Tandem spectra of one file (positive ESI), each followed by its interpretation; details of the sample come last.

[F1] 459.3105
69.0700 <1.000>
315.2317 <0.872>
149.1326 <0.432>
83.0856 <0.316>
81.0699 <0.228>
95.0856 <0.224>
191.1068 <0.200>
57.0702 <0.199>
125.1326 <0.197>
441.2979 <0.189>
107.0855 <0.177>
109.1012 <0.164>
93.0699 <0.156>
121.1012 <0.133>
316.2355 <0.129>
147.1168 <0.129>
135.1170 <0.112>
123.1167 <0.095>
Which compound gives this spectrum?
Composition C28H43O5+; not identified further. (p = 0.98). RT = 7.9 min.
Fragment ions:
57.0702: C4H9+
69.0700: C5H9+
81.0699: C6H9+
83.0856: C6H11+
93.0699: C7H9+
95.0856: C7H11+
107.0855: C8H11+
109.1012: C8H13+
123.1167: C9H15+
125.1326: C9H17+
135.1170: C10H15+
147.1168: C11H15+
149.1326: C11H17+
191.1068: C12H15O2+
315.2317: C21H31O2+

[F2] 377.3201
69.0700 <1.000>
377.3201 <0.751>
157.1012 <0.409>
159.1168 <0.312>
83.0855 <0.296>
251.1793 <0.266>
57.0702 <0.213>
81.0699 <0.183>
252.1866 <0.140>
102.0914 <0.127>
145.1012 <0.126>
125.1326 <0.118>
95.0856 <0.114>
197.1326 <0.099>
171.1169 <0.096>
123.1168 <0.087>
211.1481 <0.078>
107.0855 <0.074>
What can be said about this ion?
Composition C28H41+; not identified further. (p = 0.99). RT = 7.9 min.
Fragment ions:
57.0702: C4H9+
69.0700: C5H9+
81.0699: C6H9+
83.0855: C6H11+
95.0856: C7H11+
107.0855: C8H11+
123.1168: C9H15+
125.1326: C9H17+
145.1012: C11H13+
157.1012: C12H13+
159.1168: C12H15+
171.1169: C13H15+
197.1326: C15H17+
211.1481: C16H19+
251.1793: C19H23+
252.1866: C19H24+•
377.3201: C28H41+ (precursor)

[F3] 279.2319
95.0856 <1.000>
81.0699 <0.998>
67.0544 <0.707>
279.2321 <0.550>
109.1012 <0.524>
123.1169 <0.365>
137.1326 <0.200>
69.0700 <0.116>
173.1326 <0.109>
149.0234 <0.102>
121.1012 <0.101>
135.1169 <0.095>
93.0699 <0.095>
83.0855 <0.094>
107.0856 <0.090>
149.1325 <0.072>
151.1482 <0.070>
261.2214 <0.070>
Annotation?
Composition C18H31O2+; not identified further. Likely class: Fatty Acyls. (p = 1.00). RT = 7.9 min.
Fragment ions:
67.0544: C5H7+
69.0700: C5H9+
81.0699: C6H9+
83.0855: C6H11+
93.0699: C7H9+
95.0856: C7H11+
107.0856: C8H11+
109.1012: C8H13+
123.1169: C9H15+
135.1169: C10H15+
137.1326: C10H17+
149.1325: C11H17+
151.1482: C11H19+
261.2214: C18H29O+
279.2321: C18H31O2+ (precursor)

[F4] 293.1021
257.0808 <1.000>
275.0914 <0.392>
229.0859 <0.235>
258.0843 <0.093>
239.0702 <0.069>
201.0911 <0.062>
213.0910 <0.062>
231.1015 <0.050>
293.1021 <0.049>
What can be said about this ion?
Altenuene, C15H16O6, [M+H]+, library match (level 2). SMILES Oc1cc(OC)cc2c1C(=O)OC1(C)CC(O)C(O)C=C21. RT = 7.9 min.
Fragment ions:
213.0910: C14H13O2+
229.0859: C14H13O3+
231.1015: C14H15O3+
239.0702: C15H11O3+
257.0808: C15H13O4+
275.0914: C15H15O5+
293.1021: C15H17O6+ (precursor)

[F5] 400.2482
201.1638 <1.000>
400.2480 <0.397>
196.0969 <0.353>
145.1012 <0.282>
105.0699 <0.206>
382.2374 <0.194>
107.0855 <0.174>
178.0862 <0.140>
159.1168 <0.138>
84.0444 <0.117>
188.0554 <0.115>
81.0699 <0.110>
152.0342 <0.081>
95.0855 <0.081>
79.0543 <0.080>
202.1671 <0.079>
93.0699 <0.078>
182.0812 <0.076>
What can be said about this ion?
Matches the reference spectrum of Altersetin. Formula C24H33NO4, ion [M+H]+, structure CC=CC=CC1C=CC2CC(C)CCC2C1(C)C(O)=C1C(=O)C(C(C)O)N=C1O. The spectrum does not separate it from CC=CC=CC1C=CC2CC(C)CCC2C1(C)C(=O)c1c(O)[nH]c(C(C)O)c1O. Compound class: Organoheterocyclic compounds / Pyrrolines. RT = 7.9 min.
Fragment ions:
79.0543: C6H7+
81.0699: C6H9+
84.0444: C4H6NO+
93.0699: C7H9+
95.0855: C7H11+
105.0699: C8H9+
107.0855: C8H11+
145.1012: C11H13+
152.0342: C7H6NO3+
159.1168: C12H15+
178.0862: C10H12NO2+
182.0812: C9H12NO3+
196.0969: C10H14NO3+
201.1638: C15H21+
382.2374: C24H32NO3+
400.2480: C24H34NO4+ (precursor)

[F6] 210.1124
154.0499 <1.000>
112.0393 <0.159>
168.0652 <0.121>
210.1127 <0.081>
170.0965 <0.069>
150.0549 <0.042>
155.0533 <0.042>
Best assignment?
C11H16NO3+; most likely C11H15NO3 as [M+H]+. No structure assigned. (p = 0.87). RT = 7.9 min.
Fragment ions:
112.0393: C5H6NO2+
150.0549: C8H8NO2+
154.0499: C7H8NO3+
168.0652: C8H10NO3+
210.1127: C11H16NO3+ (precursor)

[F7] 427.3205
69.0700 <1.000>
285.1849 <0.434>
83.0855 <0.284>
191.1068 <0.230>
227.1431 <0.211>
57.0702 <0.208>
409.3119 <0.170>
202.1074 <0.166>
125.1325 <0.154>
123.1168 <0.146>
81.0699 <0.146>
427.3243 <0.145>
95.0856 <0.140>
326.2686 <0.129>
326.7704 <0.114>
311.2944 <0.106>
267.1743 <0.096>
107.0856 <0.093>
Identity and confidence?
Composition C28H43O3+; not identified further. (p = 1.00). RT = 7.9 min.
Fragment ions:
57.0702: C4H9+
69.0700: C5H9+
81.0699: C6H9+
83.0855: C6H11+
95.0856: C7H11+
107.0856: C8H11+
123.1168: C9H15+
125.1325: C9H17+
191.1068: C12H15O2+
227.1431: C16H19O+
267.1743: C19H23O+
285.1849: C19H25O2+
311.2944: C20H39O2+
427.3243: C28H43O3+ (precursor)

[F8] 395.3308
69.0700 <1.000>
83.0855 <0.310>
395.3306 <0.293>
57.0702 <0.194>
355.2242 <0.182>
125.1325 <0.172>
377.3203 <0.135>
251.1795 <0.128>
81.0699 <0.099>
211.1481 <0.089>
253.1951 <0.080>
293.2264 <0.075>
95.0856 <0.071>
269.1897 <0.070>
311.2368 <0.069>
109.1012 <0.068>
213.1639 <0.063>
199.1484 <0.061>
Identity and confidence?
Composition C28H43O+; not identified further. Likely class: Steroids and steroid derivatives. (p = 1.00). RT = 7.9 min.
Fragment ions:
57.0702: C4H9+
69.0700: C5H9+
81.0699: C6H9+
83.0855: C6H11+
95.0856: C7H11+
109.1012: C8H13+
125.1325: C9H17+
199.1484: C15H19+
211.1481: C16H19+
213.1639: C16H21+
251.1795: C19H23+
253.1951: C19H25+
269.1897: C19H25O+
293.2264: C22H29+
311.2368: C22H31O+
377.3203: C28H41+
395.3306: C28H43O+ (precursor)

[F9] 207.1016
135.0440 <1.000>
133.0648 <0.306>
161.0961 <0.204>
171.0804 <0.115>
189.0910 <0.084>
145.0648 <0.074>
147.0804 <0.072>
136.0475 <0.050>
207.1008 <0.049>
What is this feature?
Composition C12H15O3+; not identified further. (p = 1.00). RT = 8.0 min.
Chance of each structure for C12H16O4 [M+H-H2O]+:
0.10 1-(1,3-Dihydro-4-hydroxy-1-isobenzofuran, CC(O)C(O)CC1OCc2c(O)cccc21
0.90 none of these
Fragment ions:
133.0648: C9H9O+
135.0440: C8H7O2+
145.0648: C10H9O+
147.0804: C10H11O+
161.0961: C11H13O+
171.0804: C12H11O+
189.0910: C12H13O2+
207.1008: C12H15O3+ (precursor)

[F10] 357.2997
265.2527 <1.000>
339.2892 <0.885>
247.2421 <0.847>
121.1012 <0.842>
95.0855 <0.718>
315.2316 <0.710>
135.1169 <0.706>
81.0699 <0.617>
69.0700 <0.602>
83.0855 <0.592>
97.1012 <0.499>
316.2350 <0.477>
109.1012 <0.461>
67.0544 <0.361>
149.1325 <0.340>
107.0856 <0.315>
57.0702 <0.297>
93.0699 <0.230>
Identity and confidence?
C21H40O4, seen as [M+H]+: MG 18:1. Double-bond position and branching are not determined. Belongs to monoacylglycerol. RT = 8.0 min.
Fragment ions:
57.0702: C4H9+
67.0544: C5H7+
69.0700: C5H9+
81.0699: C6H9+
83.0855: C6H11+
93.0699: C7H9+
95.0855: C7H11+
97.1012: C7H13+
107.0856: C8H11+
109.1012: C8H13+
135.1169: C10H15+
149.1325: C11H17+
247.2421: C18H31+
265.2527: C18H33O+
339.2892: C21H39O3+

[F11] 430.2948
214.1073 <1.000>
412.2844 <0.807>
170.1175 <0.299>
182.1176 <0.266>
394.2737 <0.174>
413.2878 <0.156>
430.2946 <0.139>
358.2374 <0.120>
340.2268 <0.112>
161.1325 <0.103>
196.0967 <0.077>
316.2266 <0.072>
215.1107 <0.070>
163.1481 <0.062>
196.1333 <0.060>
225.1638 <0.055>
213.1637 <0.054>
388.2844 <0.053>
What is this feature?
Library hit: Oc1c(C(=O)C2C3C(C)CC(C)CC3C=CC2C2(C)OC2C)c(O)c(C(C)CC)n1C; C26H39NO4; [M+H]+. No standard was run, so an isomer is possible. RT = 8.0 min.
Fragment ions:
161.1325: C12H17+
163.1481: C12H19+
170.1175: C9H16NO2+
182.1176: C10H16NO2+
196.0967: C10H14NO3+
196.1333: C11H18NO2+
213.1637: C16H21+
214.1073: C10H16NO4+
225.1638: C17H21+
316.2266: C20H30NO2+
340.2268: C22H30NO2+
358.2374: C22H32NO3+
388.2844: C24H38NO3+
394.2737: C26H36NO2+
412.2844: C26H38NO3+
430.2946: C26H40NO4+ (precursor)

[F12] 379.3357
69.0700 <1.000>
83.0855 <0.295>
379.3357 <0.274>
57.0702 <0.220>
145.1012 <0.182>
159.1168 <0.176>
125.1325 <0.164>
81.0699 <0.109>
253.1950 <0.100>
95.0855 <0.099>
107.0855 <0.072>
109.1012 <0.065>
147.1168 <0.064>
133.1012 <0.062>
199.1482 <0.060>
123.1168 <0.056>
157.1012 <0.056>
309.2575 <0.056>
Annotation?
Composition C28H43+; not identified further. Likely class: Steroids and steroid derivatives. (p = 1.00). RT = 8.0 min.
Fragment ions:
57.0702: C4H9+
69.0700: C5H9+
81.0699: C6H9+
83.0855: C6H11+
95.0855: C7H11+
107.0855: C8H11+
109.1012: C8H13+
123.1168: C9H15+
125.1325: C9H17+
133.1012: C10H13+
145.1012: C11H13+
147.1168: C11H15+
157.1012: C12H13+
159.1168: C12H15+
199.1482: C15H19+
253.1950: C19H25+
309.2575: C23H33+
379.3357: C28H43+ (precursor)

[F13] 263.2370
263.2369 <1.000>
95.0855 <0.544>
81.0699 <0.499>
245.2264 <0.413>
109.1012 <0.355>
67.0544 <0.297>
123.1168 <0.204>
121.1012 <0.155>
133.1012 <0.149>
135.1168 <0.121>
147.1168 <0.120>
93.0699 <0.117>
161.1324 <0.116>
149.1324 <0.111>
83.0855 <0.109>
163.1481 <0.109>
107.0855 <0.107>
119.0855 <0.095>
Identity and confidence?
Composition C18H31O+; not identified further. May be an in-source fragment. (p = 1.00). RT = 8.0 min.
Fragment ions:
67.0544: C5H7+
81.0699: C6H9+
83.0855: C6H11+
93.0699: C7H9+
95.0855: C7H11+
107.0855: C8H11+
109.1012: C8H13+
119.0855: C9H11+
123.1168: C9H15+
133.1012: C10H13+
135.1168: C10H15+
147.1168: C11H15+
149.1324: C11H17+
161.1324: C12H17+
163.1481: C12H19+
245.2264: C18H29+
263.2369: C18H31O+ (precursor)

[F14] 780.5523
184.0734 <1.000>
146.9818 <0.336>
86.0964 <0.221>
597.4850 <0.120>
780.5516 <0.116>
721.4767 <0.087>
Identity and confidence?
Composition C42H80NNaO8P+; not identified further. (p = 0.99). RT = 8.0 min.
Fragment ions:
86.0964: C5H12N+
146.9818: C2H5NaO4P+
721.4767: C39H71NaO8P+
780.5516: C42H80NNaO8P+ (precursor)

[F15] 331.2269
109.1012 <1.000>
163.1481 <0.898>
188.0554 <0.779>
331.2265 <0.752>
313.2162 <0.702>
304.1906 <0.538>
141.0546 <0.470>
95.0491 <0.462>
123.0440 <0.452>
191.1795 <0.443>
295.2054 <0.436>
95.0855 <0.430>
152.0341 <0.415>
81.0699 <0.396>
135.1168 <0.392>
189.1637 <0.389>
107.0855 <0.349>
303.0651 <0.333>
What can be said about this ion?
Composition C21H31O3+; not identified further. (p = 0.97). RT = 8.0 min.
Fragment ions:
81.0699: C6H9+
95.0491: C6H7O+
95.0855: C7H11+
107.0855: C8H11+
109.1012: C8H13+
123.0440: C7H7O2+
135.1168: C10H15+
141.0546: C7H9O3+
163.1481: C12H19+
189.1637: C14H21+
191.1795: C14H23+
295.2054: C21H27O+
313.2162: C21H29O2+
331.2265: C21H31O3+ (precursor)

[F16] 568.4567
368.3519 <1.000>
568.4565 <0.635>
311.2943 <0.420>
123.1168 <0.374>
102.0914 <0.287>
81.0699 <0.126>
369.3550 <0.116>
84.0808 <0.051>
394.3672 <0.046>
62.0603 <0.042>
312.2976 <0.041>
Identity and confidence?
Composition C33H62NO6+; not identified further. Likely class: Fatty Acyls. (p = 0.99). RT = 8.0 min.
Fragment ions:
62.0603: C2H8NO+
81.0699: C6H9+
84.0808: C5H10N+
102.0914: C5H12NO+
123.1168: C9H15+
311.2943: C20H39O2+
368.3519: C23H46NO2+
394.3672: C25H48NO2+
568.4565: C33H62NO6+ (precursor)

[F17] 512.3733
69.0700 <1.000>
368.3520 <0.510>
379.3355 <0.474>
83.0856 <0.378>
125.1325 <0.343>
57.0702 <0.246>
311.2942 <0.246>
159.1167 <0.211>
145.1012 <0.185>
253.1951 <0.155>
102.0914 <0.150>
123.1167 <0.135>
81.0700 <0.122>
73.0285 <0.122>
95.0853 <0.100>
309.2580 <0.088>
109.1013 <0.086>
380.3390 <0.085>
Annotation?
Tentative composition C32H50NO4+. (p = 0.60). RT = 8.0 min.
Fragment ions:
57.0702: C4H9+
69.0700: C5H9+
73.0285: C3H5O2+
81.0700: C6H9+
83.0856: C6H11+
95.0853: C7H11+
102.0914: C5H12NO+
109.1013: C8H13+
123.1167: C9H15+
125.1325: C9H17+
145.1012: C11H13+
159.1167: C12H15+
253.1951: C19H25+
309.2580: C23H33+
311.2942: C20H39O2+
379.3355: C28H43+

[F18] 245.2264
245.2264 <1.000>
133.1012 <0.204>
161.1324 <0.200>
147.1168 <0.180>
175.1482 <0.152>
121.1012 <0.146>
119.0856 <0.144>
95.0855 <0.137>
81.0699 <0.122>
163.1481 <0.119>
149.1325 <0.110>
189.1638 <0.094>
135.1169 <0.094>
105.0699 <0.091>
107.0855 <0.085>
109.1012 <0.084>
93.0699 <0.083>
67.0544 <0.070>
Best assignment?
Composition C18H29+; not identified further. (p = 1.00). RT = 8.1 min.
Fragment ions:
67.0544: C5H7+
81.0699: C6H9+
93.0699: C7H9+
95.0855: C7H11+
105.0699: C8H9+
107.0855: C8H11+
109.1012: C8H13+
119.0856: C9H11+
133.1012: C10H13+
135.1169: C10H15+
147.1168: C11H15+
149.1325: C11H17+
161.1324: C12H17+
163.1481: C12H19+
175.1482: C13H19+
189.1638: C14H21+
245.2264: C18H29+ (precursor)

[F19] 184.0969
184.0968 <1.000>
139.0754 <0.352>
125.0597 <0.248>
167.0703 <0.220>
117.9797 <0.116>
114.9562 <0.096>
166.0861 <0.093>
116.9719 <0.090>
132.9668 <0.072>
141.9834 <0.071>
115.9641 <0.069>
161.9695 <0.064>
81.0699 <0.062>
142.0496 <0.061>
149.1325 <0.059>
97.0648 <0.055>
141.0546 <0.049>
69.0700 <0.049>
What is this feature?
Composition C9H14NO3+; not identified further. (p = 0.99). RT = 8.1 min.
Fragment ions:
69.0700: C5H9+
81.0699: C6H9+
97.0648: C6H9O+
125.0597: C7H9O2+
139.0754: C8H11O2+
141.0546: C7H9O3+
142.0496: C6H8NO3+
166.0861: C9H12NO2+
167.0703: C9H11O3+
184.0968: C9H14NO3+ (precursor)

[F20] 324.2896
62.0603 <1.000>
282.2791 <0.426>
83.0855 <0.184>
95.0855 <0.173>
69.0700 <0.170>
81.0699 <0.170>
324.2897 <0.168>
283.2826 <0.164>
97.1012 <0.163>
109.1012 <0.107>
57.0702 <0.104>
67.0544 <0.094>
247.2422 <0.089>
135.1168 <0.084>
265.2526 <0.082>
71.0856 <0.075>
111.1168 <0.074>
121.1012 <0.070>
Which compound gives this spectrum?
Fragments are those of a N-acylethanolamine. Mass fits NAE 18:2, C20H37NO2, as [M+H]+. RT = 8.1 min.
Fragment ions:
57.0702: C4H9+
62.0603: C2H8NO+
67.0544: C5H7+
69.0700: C5H9+
71.0856: C5H11+
81.0699: C6H9+
83.0855: C6H11+
95.0855: C7H11+
97.1012: C7H13+
109.1012: C8H13+
111.1168: C8H15+
135.1168: C10H15+
247.2422: C18H31+
265.2526: C18H33O+
282.2791: C18H36NO+
324.2897: C20H38NO2+ (precursor)

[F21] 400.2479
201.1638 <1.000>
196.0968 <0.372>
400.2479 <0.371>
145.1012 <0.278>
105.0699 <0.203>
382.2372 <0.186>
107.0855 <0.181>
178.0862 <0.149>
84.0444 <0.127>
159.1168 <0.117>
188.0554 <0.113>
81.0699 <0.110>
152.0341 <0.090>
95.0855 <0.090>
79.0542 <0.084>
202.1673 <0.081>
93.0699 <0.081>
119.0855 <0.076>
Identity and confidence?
[M+H]+ of C24H33NO4. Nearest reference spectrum Altersetin, CC=CC=CC1C=CC2CC(C)CCC2C1(C)C(O)=C1C(=O)C(C(C)O)N=C1O; the fit is partial, so an isomer is as likely. Could also be CC=CC=CC1C=CC2CC(C)CCC2C1(C)C(=O)c1c(O)[nH]c(C(C)O)c1O. RT = 8.1 min.
Fragment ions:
79.0542: C6H7+
81.0699: C6H9+
84.0444: C4H6NO+
93.0699: C7H9+
95.0855: C7H11+
105.0699: C8H9+
107.0855: C8H11+
119.0855: C9H11+
145.1012: C11H13+
152.0341: C7H6NO3+
159.1168: C12H15+
178.0862: C10H12NO2+
196.0968: C10H14NO3+
201.1638: C15H21+
382.2372: C24H32NO3+
400.2479: C24H34NO4+ (precursor)

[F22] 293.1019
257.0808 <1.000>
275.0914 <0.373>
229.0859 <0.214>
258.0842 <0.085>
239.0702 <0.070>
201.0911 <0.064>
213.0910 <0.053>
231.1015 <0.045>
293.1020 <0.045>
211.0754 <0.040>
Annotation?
Level 2: Altenuene | C15H16O6 | [M+H]+ | COc1cc(O)c2c(c1)C1=CC(O)C(O)CC1(C)OC2=O. RT = 8.1 min.
Fragment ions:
201.0911: C13H13O2+
211.0754: C14H11O2+
213.0910: C14H13O2+
229.0859: C14H13O3+
231.1015: C14H15O3+
239.0702: C15H11O3+
257.0808: C15H13O4+
275.0914: C15H15O5+
293.1020: C15H17O6+ (precursor)

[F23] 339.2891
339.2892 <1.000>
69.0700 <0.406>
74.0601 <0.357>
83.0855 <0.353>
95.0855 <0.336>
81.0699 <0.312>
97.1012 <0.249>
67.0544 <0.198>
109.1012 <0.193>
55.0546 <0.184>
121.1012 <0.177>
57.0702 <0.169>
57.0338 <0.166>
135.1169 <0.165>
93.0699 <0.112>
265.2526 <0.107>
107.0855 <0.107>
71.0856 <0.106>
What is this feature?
Composition C21H39O3+; not identified further. (p = 1.00). RT = 8.1 min.
Fragment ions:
55.0546: C4H7+
57.0338: C3H5O+
57.0702: C4H9+
67.0544: C5H7+
69.0700: C5H9+
71.0856: C5H11+
81.0699: C6H9+
83.0855: C6H11+
93.0699: C7H9+
95.0855: C7H11+
97.1012: C7H13+
107.0855: C8H11+
109.1012: C8H13+
135.1169: C10H15+
265.2526: C18H33O+
339.2892: C21H39O3+ (precursor)

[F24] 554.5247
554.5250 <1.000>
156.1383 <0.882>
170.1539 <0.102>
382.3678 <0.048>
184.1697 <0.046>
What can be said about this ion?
Best formula C33H67N3O3 as [M+H]+; not identified further. RT = 8.1 min.
Fragment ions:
156.1383: C9H18NO+
170.1539: C10H20NO+
184.1697: C11H22NO+
382.3678: C24H48NO2+
554.5250: C33H68N3O3+ (precursor)

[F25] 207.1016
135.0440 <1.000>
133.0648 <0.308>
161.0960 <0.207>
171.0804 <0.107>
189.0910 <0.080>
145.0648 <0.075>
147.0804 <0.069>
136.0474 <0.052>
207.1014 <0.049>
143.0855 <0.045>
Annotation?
Composition C12H15O3+; not identified further. (p = 1.00). RT = 8.1 min.
Chance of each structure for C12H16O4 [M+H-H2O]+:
0.10 1-(1,3-Dihydro-4-hydroxy-1-isobenzofuran, CC(O)C(O)CC1OCc2c(O)cccc21
0.90 none of these
Fragment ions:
133.0648: C9H9O+
135.0440: C8H7O2+
143.0855: C11H11+
145.0648: C10H9O+
147.0804: C10H11O+
161.0960: C11H13O+
171.0804: C12H11O+
189.0910: C12H13O2+
207.1014: C12H15O3+ (precursor)

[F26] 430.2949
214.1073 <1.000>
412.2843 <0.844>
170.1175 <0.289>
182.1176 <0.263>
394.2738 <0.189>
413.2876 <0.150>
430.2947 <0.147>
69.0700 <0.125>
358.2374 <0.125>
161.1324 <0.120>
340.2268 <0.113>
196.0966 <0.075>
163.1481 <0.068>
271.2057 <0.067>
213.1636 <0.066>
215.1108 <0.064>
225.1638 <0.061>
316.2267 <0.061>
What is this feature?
C26H39NO4, [M+H]+, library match (level 2). SMILES CCC(C)c1c(O)c(C(=O)C2C3C(C)CC(C)CC3C=CC2C2(C)OC2C)c(O)n1C Regioisomers cannot be ruled out by MS2. RT = 8.2 min.
Fragment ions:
69.0700: C5H9+
161.1324: C12H17+
163.1481: C12H19+
170.1175: C9H16NO2+
182.1176: C10H16NO2+
196.0966: C10H14NO3+
213.1636: C16H21+
214.1073: C10H16NO4+
225.1638: C17H21+
316.2267: C20H30NO2+
340.2268: C22H30NO2+
358.2374: C22H32NO3+
394.2738: C26H36NO2+
412.2843: C26H38NO3+
430.2947: C26H40NO4+ (precursor)

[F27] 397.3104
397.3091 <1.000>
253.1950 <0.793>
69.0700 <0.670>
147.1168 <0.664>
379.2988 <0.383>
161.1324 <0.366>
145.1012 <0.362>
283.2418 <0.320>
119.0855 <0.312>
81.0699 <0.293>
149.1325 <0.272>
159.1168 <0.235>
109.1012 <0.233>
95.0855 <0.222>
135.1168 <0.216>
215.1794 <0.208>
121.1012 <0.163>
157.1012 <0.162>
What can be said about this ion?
Composition C27H41O2+; not identified further. (p = 1.00). RT = 8.2 min.
Fragment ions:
69.0700: C5H9+
81.0699: C6H9+
95.0855: C7H11+
109.1012: C8H13+
119.0855: C9H11+
135.1168: C10H15+
145.1012: C11H13+
147.1168: C11H15+
149.1325: C11H17+
157.1012: C12H13+
159.1168: C12H15+
161.1324: C12H17+
215.1794: C16H23+
253.1950: C19H25+
283.2418: C21H31+
379.2988: C27H39O+
397.3091: C27H41O2+ (precursor)

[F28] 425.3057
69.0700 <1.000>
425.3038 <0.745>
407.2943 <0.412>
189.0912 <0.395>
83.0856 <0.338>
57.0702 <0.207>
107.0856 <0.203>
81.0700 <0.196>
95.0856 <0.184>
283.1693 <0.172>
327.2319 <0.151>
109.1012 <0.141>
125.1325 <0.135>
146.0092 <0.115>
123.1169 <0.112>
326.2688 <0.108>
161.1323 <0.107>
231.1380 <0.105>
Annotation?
Composition C28H41O3+; not identified further. (p = 1.00). RT = 8.2 min.
Fragment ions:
57.0702: C4H9+
69.0700: C5H9+
81.0700: C6H9+
83.0856: C6H11+
95.0856: C7H11+
107.0856: C8H11+
109.1012: C8H13+
123.1169: C9H15+
125.1325: C9H17+
161.1323: C12H17+
189.0912: C12H13O2+
231.1380: C15H19O2+
283.1693: C19H23O2+
327.2319: C22H31O2+
407.2943: C28H39O2+
425.3038: C28H41O3+ (precursor)

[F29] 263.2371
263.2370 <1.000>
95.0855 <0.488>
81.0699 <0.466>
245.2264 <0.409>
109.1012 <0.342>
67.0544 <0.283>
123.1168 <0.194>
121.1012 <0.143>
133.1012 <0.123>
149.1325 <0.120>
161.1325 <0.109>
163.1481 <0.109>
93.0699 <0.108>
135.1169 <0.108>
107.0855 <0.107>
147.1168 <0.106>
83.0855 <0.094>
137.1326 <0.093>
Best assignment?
Composition C18H31O+; not identified further. Likely class: Fatty Acyls. May be an in-source fragment. (p = 1.00). RT = 8.2 min.
Fragment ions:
67.0544: C5H7+
81.0699: C6H9+
83.0855: C6H11+
93.0699: C7H9+
95.0855: C7H11+
107.0855: C8H11+
109.1012: C8H13+
123.1168: C9H15+
133.1012: C10H13+
135.1169: C10H15+
137.1326: C10H17+
147.1168: C11H15+
149.1325: C11H17+
161.1325: C12H17+
163.1481: C12H19+
245.2264: C18H29+
263.2370: C18H31O+ (precursor)

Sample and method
Organism: Alternaria
Acquired on: Q Exactive
Sample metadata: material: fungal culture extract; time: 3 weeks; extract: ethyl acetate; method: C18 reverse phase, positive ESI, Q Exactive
Dataset: Chemical and Genetic Fungal Diversity
Keywords: LCMS, ALTERNARIA
